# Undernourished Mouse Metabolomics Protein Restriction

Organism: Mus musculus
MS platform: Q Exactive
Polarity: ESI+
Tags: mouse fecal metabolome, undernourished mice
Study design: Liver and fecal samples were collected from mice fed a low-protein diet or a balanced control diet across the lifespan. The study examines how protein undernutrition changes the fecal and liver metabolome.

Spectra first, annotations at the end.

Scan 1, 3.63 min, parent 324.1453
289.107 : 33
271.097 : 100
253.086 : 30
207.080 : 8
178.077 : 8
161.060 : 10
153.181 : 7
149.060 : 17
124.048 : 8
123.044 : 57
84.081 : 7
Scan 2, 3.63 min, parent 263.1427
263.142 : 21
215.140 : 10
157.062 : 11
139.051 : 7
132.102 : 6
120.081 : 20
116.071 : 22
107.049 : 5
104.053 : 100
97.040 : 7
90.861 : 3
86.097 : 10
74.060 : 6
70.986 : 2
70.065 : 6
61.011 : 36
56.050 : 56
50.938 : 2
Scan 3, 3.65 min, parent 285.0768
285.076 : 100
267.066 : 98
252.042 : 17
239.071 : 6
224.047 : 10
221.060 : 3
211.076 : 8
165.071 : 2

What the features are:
1 (324.1453): Composition C16H22NO6+; not identified further.
Peak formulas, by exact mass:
  289.107 C16H17O5+
  271.097 C16H15O4+
  253.086 C16H13O3+
  207.080 C15H11O+
  161.060 C10H9O2+
  149.060 C9H9O2+
  123.044 C7H7O2+
2 (263.1427): C11H23N2O3S+; most likely C11H22N2O3S as [M+H]+. No structure assigned. Likely class: Carboxylic acids and derivatives.
Peak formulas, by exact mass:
  263.142 C11H23N2O3S+ (precursor)
  215.140 C10H19N2O3+
  157.062 C6H9N2O3+
  139.051 C6H7N2O2+
  132.102 C6H14NO2+
  120.081 C8H10N+
  116.071 C5H10NO2+
  107.049 C7H7O+
  104.053 C4H10NS+
  97.040 C4H5N2O+
  86.097 C5H12N+
  74.060 C3H8NO+
  70.065 C4H8N+
  61.011 C2H5S+
  56.050 C3H6N+
Candidates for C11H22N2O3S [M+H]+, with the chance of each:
  methionylisoleucine, CCC(C)C(NC(=O)C(N)CCSC)C(=O)O: 30%
  Met-Leu, CSCCC(N)C(=O)NC(CC(C)C)C(=O)O: 17%
  something else: 53%
3 (285.0768): Composition C16H13O5+; not identified further.
Peak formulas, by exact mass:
  285.076 C16H13O5+ (precursor)
  267.066 C16H11O4+
  252.042 C15H8O4+•
  239.071 C15H11O3+
  224.047 C14H8O3+•
  211.076 C14H11O2+
